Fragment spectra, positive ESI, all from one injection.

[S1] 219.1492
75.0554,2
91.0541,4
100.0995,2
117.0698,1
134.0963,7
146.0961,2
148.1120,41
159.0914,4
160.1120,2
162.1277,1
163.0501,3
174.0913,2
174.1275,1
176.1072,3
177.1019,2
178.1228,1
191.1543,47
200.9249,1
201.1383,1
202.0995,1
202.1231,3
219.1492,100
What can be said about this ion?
Likely formula C13H18N2O ([M+H]+, ion C13H19N2O+). Estimated probability 0.88. RT 5.4 min.
Peak formulas, by exact mass: 91.0541 C7H7+ | 134.0963 C9H12N+ (C4H7NO lost) | 148.1120 C10H14N+ (C3H5NO lost) | 159.0914 C10H11N2+ (C3H8O lost) | 176.1072 C11H14NO+ (C2H5N lost) | 191.1543 C12H19N2+ (CO lost) | 202.1231 C13H16NO+ (NH3 lost) | 219.1492 C13H19N2O+ (precursor)

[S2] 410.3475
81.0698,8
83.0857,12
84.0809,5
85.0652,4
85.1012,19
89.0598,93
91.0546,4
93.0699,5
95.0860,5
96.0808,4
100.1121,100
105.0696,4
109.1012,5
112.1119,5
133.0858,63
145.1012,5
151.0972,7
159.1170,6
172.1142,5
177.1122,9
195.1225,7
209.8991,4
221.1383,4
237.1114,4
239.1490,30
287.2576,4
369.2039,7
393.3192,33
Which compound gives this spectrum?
Ion formula C21H48NO6+; adduct and structure open. Estimated probability 0.99. RT 10.4 min.
Peak formulas, by exact mass: 81.0698 C6H9+ | 83.0857 C6H11+ | 85.0652 C5H9O+ | 85.1012 C6H13+ | 91.0546 C7H7+ | 93.0699 C7H9+ | 95.0860 C7H11+ | 105.0696 C8H9+ | 109.1012 C8H13+ | 145.1012 C11H13+ | 151.0972 C6H15O4+ | 159.1170 C12H15+ | 195.1225 C8H19O5+ | 239.1490 C10H23O6+

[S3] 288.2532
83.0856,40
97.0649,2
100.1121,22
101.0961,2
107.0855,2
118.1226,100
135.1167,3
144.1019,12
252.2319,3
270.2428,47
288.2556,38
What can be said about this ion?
Likely formula C16H33NO3 ([M+H]+, ion C16H34NO3+). Likely class: Fatty Acyls. Estimated probability 1.00. RT 8.5 min.
Peak formulas, by exact mass: 83.0856 C6H11+ | 100.1121 C6H14N+ | 118.1226 C6H16NO+ | 144.1019 C7H14NO2+ | 270.2428 C16H32NO2+ (H2O lost) | 288.2556 C16H34NO3+ (precursor)

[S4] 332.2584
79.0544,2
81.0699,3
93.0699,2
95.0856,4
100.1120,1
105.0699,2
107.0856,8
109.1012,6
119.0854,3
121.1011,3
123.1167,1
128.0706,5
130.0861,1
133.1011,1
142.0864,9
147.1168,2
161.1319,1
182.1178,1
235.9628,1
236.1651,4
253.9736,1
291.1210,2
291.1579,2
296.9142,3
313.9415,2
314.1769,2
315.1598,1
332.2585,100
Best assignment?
Ion formula C21H34NO2+; adduct and structure open. Likely class: Prenol lipids. Estimated probability 0.99. RT 6.4 min.
Peak formulas, by exact mass: 79.0544 C6H7+ | 81.0699 C6H9+ | 93.0699 C7H9+ | 95.0856 C7H11+ | 100.1120 C6H14N+ | 105.0699 C8H9+ | 107.0856 C8H11+ | 109.1012 C8H13+ | 119.0854 C9H11+ | 121.1011 C9H13+ | 123.1167 C9H15+ | 128.0706 C6H10NO2+ | 130.0861 C6H12NO2+ | 133.1011 C10H13+ | 142.0864 C7H12NO2+ | 147.1168 C11H15+ | 161.1319 C12H17+ | 182.1178 C10H16NO2+ | 236.1651 C14H22NO2+ (C7H12 lost) | 332.2585 C21H34NO2+ (precursor)

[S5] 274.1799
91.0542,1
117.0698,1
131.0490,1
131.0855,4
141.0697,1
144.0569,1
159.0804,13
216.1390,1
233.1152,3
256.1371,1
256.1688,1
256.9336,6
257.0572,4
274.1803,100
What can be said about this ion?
Likely formula C17H23NO2 ([M+H]+, ion C17H24NO2+). Estimated probability 0.98. RT 6.9 min.
Peak formulas, by exact mass: 91.0542 C7H7+ | 117.0698 C9H9+ | 131.0490 C9H7O+ | 131.0855 C10H11+ | 141.0697 C11H9+ | 159.0804 C11H11O+ | 216.1390 C14H18NO+ (C3H6O lost) | 256.1688 C17H22NO+ (H2O lost) | 274.1803 C17H24NO2+ (precursor)

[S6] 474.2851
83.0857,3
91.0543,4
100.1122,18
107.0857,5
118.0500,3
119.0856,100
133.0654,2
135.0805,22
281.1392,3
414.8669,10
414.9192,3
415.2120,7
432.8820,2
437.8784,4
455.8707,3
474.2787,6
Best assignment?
Ion formula C27H40NO6+; adduct and structure open. Estimated probability 0.91. RT 9.5 min.
Peak formulas, by exact mass: 100.1122 C6H14N+ | 107.0857 C8H11+ | 119.0856 C9H11+ | 135.0805 C9H11O+ | 415.2120 C24H31O6+ (C3H9N lost)

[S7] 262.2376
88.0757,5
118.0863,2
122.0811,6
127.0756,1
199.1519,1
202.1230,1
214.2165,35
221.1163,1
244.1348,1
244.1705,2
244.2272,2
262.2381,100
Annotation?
Ion formula C14H32NO3+; adduct and structure open. Estimated probability 0.98. RT 7.1 min.
Peak formulas, by exact mass: 88.0757 C4H10NO+ | 118.0863 C5H12NO2+ | 122.0811 C4H12NO3+ | 214.2165 C13H28NO+ (CH4O2 lost) | 244.2272 C14H30NO2+ (H2O lost) | 262.2381 C14H32NO3+ (precursor)

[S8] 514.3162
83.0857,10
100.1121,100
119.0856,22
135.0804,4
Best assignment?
Ion formula probably C30H44NO6+. Estimated probability 0.81. RT 9.5 min.
Peak formulas, by exact mass: 83.0857 C6H11+ | 100.1121 C6H14N+ | 119.0856 C9H11+

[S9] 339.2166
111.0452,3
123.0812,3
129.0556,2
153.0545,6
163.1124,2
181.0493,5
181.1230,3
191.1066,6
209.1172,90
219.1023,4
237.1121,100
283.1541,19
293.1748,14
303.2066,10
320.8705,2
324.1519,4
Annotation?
Likely formula C19H30O5 ([M+H]+, ion C19H31O5+). Estimated probability 0.96. RT 10.2 min.
Peak formulas, by exact mass: 153.0545 C8H9O3+ | 181.0493 C9H9O4+ | 191.1066 C12H15O2+ | 209.1172 C12H17O3+ | 237.1121 C13H17O4+ | 283.1541 C15H23O5+ (C4H8 lost) | 293.1748 C17H25O4+ (C2H6O lost)

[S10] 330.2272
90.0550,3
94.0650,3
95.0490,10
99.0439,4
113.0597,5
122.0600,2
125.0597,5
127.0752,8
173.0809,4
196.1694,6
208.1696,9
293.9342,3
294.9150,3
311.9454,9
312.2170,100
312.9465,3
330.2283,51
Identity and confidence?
Ion formula C17H32NO5+; adduct and structure open. Estimated probability 0.99. RT 8.2 min.
Peak formulas, by exact mass: 95.0490 C6H7O+ | 99.0439 C5H7O2+ | 113.0597 C6H9O2+ | 125.0597 C7H9O2+ | 127.0752 C7H11O2+ | 196.1694 C12H22NO+ | 208.1696 C13H22NO+ | 312.2170 C17H30NO4+ (H2O lost) | 330.2283 C17H32NO5+ (precursor)

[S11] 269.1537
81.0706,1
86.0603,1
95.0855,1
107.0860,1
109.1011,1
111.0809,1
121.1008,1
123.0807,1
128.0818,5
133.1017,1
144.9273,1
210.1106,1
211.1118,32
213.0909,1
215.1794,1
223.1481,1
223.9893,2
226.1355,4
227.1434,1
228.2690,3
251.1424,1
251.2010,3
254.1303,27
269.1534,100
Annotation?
Ion formula C18H21O2+; adduct and structure open. Estimated probability 1.00. RT 9.8 min.
Peak formulas, by exact mass: 211.1118 C15H15O+ (C3H6O lost) | 226.1355 C16H18O+• | 254.1303 C17H18O2+• | 269.1534 C18H21O2+ (precursor)

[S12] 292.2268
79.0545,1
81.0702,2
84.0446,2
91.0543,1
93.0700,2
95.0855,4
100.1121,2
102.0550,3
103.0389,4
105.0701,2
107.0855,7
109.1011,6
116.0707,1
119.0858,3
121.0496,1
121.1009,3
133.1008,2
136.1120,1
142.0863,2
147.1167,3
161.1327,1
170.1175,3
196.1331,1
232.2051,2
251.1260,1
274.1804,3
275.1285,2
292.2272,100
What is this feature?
Ion formula C18H30NO2+; adduct and structure open. Estimated probability 0.99. RT 6.1 min.
Peak formulas, by exact mass: 79.0545 C6H7+ | 81.0702 C6H9+ | 84.0446 C4H6NO+ | 91.0543 C7H7+ | 93.0700 C7H9+ | 95.0855 C7H11+ | 100.1121 C6H14N+ | 102.0550 C4H8NO2+ | 105.0701 C8H9+ | 107.0855 C8H11+ | 109.1011 C8H13+ | 116.0707 C5H10NO2+ | 119.0858 C9H11+ | 121.1009 C9H13+ | 133.1008 C10H13+ | 136.1120 C9H14N+ | 142.0863 C7H12NO2+ | 147.1167 C11H15+ | 161.1327 C12H17+ | 170.1175 C9H16NO2+ | 196.1331 C11H18NO2+ (C7H12 lost) | 232.2051 C16H26N+ (C2H4O2 lost) | 292.2272 C18H30NO2+ (precursor)

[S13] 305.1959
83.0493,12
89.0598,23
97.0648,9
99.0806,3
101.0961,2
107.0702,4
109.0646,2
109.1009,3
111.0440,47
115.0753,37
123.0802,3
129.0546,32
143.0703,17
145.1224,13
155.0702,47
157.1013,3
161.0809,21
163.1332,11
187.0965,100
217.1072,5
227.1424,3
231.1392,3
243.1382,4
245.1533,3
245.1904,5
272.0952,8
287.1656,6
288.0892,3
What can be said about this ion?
Likely formula C15H28O6 ([M+H]+, ion C15H29O6+). Estimated probability 0.99. RT 9.0 min.
Peak formulas, by exact mass: 83.0493 C5H7O+ | 89.0598 C4H9O2+ | 97.0648 C6H9O+ | 111.0440 C6H7O2+ | 115.0753 C6H11O2+ | 129.0546 C6H9O3+ | 143.0703 C7H11O3+ | 145.1224 C8H17O2+ | 155.0702 C8H11O3+ | 161.0809 C7H13O4+ | 163.1332 C8H19O3+ | 187.0965 C9H15O4+ | 217.1072 C10H17O5+ (C5H12O lost)

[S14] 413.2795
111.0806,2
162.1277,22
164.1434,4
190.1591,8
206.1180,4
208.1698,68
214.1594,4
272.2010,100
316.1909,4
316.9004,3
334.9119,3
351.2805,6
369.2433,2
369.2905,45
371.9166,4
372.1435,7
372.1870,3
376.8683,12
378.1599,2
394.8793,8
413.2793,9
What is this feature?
Likely formula C25H36N2O3 ([M+H]+, ion C25H37N2O3+). Estimated probability 0.76. RT 5.4 min.
Peak formulas, by exact mass: 162.1277 C11H16N+ | 190.1591 C13H20N+ | 206.1180 C12H16NO2+ | 208.1698 C13H22NO+ | 214.1594 C15H20N+ | 272.2010 C18H26NO+ | 316.1909 C19H26NO3+ (C6H11N lost) | 351.2805 C24H35N2+ (CH2O3 lost) | 369.2905 C24H37N2O+ (CO2 lost) | 413.2793 C25H37N2O3+ (precursor)

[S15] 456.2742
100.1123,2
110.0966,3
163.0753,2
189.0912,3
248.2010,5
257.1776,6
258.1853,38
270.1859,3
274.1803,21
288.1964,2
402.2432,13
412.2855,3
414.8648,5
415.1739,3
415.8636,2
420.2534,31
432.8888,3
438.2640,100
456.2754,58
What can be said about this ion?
Ion formula C27H38NO5+; adduct and structure open. Estimated probability 0.99. RT 5.4 min.
Peak formulas, by exact mass: 248.2010 C16H26NO+ | 258.1853 C17H24NO+ | 274.1803 C17H24NO2+ | 402.2432 C27H32NO2+ (3 H2O lost) | 420.2534 C27H34NO3+ (2 H2O lost) | 438.2640 C27H36NO4+ (H2O lost) | 456.2754 C27H38NO5+ (precursor)

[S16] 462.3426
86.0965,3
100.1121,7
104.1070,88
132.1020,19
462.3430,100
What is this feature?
Ion formula C24H48NO7+; adduct and structure open. Estimated probability 0.90. RT 9.5 min.
Peak formulas, by exact mass: 100.1121 C6H14N+ | 104.1070 C5H14NO+ | 132.1020 C6H14NO2+ | 462.3430 C24H48NO7+ (precursor)

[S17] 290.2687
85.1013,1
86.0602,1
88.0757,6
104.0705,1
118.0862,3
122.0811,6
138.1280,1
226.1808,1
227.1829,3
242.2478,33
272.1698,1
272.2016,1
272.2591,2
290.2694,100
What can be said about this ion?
Likely formula C16H35NO3 ([M+H]+, ion C16H36NO3+). Estimated probability 0.78. RT 8.7 min.
Peak formulas, by exact mass: 88.0757 C4H10NO+ | 118.0862 C5H12NO2+ | 122.0811 C4H12NO3+ | 242.2478 C15H32NO+ (CH4O2 lost) | 272.2591 C16H34NO2+ (H2O lost) | 290.2694 C16H36NO3+ (precursor)
Structure candidates for C16H35NO3 [M+H]+, most likely first: 0.46 N,N-bis(2-hydroxyethyl)dodecan-1-amine oxide, CCCCCCCCCCCC[N+]([O-])(CCO)CCO | 0.54 something else

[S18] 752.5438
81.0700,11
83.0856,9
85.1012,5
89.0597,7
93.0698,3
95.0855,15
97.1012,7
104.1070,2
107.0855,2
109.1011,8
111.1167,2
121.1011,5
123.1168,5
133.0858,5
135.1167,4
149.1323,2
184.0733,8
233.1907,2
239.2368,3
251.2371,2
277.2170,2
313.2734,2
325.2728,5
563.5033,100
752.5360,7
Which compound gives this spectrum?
PG 33:1, C39H75O10P, [M+NH4]+; phosphatidylglycerol (or its isomer BMP) by its class-specific fragments. Sum composition; the individual chains are not resolved. RT 10.1 min.
Peak formulas, by exact mass: 81.0700 C6H9+ | 83.0856 C6H11+ | 85.1012 C6H13+ | 95.0855 C7H11+ | 97.1012 C7H13+ | 109.1011 C8H13+ | 121.1011 C9H13+ | 123.1168 C9H15+ | 325.2728 C20H37O3+ | 563.5033 C36H67O4+ | 752.5360 C39H79NO10P+ (precursor)

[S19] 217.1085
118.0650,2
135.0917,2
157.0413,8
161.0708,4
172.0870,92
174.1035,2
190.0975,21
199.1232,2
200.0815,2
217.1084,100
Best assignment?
Likely formula C11H12N4O ([M+H]+, ion C11H13N4O+). Estimated probability 0.93. RT 6.4 min.
Peak formulas, by exact mass: 172.0870 C10H10N3+ (CH3NO lost) | 190.0975 C10H12N3O+ (HCN lost) | 217.1084 C11H13N4O+ (precursor)

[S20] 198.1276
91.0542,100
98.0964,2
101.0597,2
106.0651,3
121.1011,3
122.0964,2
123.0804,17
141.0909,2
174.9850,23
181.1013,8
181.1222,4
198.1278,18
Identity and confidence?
Ion formula C14H16N+; adduct and structure open. Likely class: Benzene and substituted derivatives. Estimated probability 1.00. RT 9.3 min.
Peak formulas, by exact mass: 91.0542 C7H7+ | 181.1013 C14H13+ (NH3 lost) | 198.1278 C14H16N+ (precursor)

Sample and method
Source given for the study: environmental samples
Acquired on: Q Exactive
Study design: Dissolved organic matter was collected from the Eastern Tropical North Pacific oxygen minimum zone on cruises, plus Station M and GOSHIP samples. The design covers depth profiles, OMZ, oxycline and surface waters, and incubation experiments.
Extract: solid phase extraction (PPL), methanol
Material: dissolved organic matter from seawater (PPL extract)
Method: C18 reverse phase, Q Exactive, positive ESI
Project: Lab ETNP 2017 and 2018
Keywords: DOM, marine metabolomes
